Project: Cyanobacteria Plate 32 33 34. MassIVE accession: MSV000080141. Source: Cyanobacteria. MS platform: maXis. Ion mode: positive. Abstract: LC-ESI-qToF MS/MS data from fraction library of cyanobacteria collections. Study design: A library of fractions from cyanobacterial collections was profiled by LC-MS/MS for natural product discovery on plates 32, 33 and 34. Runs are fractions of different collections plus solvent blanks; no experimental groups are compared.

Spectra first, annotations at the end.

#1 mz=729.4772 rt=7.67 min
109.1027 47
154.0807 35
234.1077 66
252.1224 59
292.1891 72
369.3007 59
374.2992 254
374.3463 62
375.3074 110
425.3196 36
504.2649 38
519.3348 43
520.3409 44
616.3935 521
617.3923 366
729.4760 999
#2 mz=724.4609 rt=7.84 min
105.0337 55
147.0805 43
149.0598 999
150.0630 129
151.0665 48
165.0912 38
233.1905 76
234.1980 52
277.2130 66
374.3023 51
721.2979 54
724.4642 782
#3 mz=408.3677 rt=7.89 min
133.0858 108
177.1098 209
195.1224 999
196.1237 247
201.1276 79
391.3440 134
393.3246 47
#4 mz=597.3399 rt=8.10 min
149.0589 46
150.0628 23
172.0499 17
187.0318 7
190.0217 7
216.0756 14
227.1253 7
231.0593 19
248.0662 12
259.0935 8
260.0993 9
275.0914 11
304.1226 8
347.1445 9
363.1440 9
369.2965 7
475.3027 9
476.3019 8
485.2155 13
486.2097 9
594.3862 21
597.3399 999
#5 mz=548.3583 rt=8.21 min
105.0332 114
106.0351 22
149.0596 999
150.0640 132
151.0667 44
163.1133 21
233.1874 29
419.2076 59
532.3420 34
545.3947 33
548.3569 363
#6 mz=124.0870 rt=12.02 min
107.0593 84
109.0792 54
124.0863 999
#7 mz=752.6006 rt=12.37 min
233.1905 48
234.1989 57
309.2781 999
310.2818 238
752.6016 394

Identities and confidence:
1 (729.4772): Ion C38H66N4NaO8+, likely [M+Na]+ of C38H66N4O8; structure open. Class: Peptidomimetics.
Peaks: 234.1077 C8H16N3O5+; 252.1224 C13H18NO4+; 374.2992 C19H40N3O4+; 375.3074 C20H40N4NaO+; 425.3196 C20H45N2O7+; 504.2649 C24H39N3NaO7+; 729.4760 C38H66N4NaO8+ (precursor)
2 (724.4609): Ion C39H66NO11+, likely [M+NH4]+ of C39H62O11; structure open. Class: Benzene and substituted derivatives.
Peaks: 105.0337 C7H5O+; 147.0805 C10H11O+; 149.0598 C9H9O2+; 233.1905 C16H25O+; 724.4642 C39H66NO11+ (precursor)
Structure candidates for C39H62O11 [M+NH4]+, most likely first: 0.43 CCCCCCCCc1ccc(OCCOCCOCCOCCOCCOCCOCCOCCOCCOC(=O)c2ccccc2)cc1; 0.08 CC(C)(C)CC(C)(C)c1ccc(OCCOCCOCCOCCOCCOCCOCCOCCOCCOC(=O)c2ccccc2)cc1 (in silico); 0.49 none of these
3 (408.3677): Ion C22H50NO5+, likely [M+NH4]+ of C22H46O5; structure open.
Peaks: 195.1224 C8H19O5+; 391.3440 C22H47O5+
Structure candidates for C22H46O5 [M+NH4]+, most likely first: 0.50 2-[2-[2-(2-tetradecoxyethoxy)ethoxy]ethoxy]ethanol, CCCCCCCCCCCCCCOCCOCCOCCOCCO; 0.50 none of these
4 (597.3399): Ion C33H50NaO8+, likely [M+Na]+ of C33H50O8; structure open. Class: Benzene and substituted derivatives. This ion alone may not settle the call.
Peaks: 149.0589 C9H9O2+; 172.0499 C9H9NaO2+•; 216.0756 C11H13NaO3+•; 227.1253 C10H20NaO4+; 259.0935 C13H16NaO4+; 275.0914 C15H15O5+; 347.1445 C17H24NaO6+; 363.1440 C19H23O7+; 369.2965 C20H42NaO4+; 485.2155 C25H34NaO8+; 597.3399 C33H50NaO8+ (precursor)
5 (548.3583): Ion C31H50NO7+, likely [M+NH4]+ of C31H46O7; structure open. Class: Benzene and substituted derivatives.
Peaks: 105.0332 C7H5O+; 149.0596 C9H9O2+; 419.2076 C23H31O7+; 548.3569 C31H50NO7+ (precursor)
Structure candidates for C31H46O7 [M+NH4]+, most likely first: 0.16 CC(C)(C)CC(C)(C)c1ccc(OCCOCCOCCOCCOCCOC(=O)c2ccccc2)cc1 (in silico); 0.14 CCCCCCCCc1ccc(OCCOCCOCCOCCOCCOC(=O)c2ccccc2)cc1; 0.70 none of these
6 (124.0870): Ion C6H10N3+, likely [M+H]+ of C6H9N3; structure open.
Peaks: 107.0593 C6H7N2+; 124.0863 C6H10N3+ (precursor)
Structure candidates for C6H9N3 [M+H]+, most likely first: 0.15 benzene-1,3,5-triamine, Nc1cc(N)cc(N)c1; 0.10 benzene-1,2,4-triamine, Nc1ccc(N)c(N)c1; 0.05 benzene-1,2,3-triamine, Nc1cccc(N)c1N; 0.05 2-amino-4,6-dimethylpyrimidine, Cc1cc(C)nc(N)n1; 0.65 none of these
7 (752.6006): Ion C44H82NO8+, likely [M+NH4]+ of C44H78O8; structure open.
Peaks: 233.1905 C16H25O+; 309.2781 C20H37O2+; 752.6016 C44H82NO8+ (precursor)
Structure candidates for C44H78O8 [M+NH4]+, most likely first: 0.20 CCCCCCCCC=CCCCCCCCC(=O)OCCOCCOCCOCCOCCOCCOc1ccc(CCCCCCCC)cc1 (in silico); 0.80 none of these
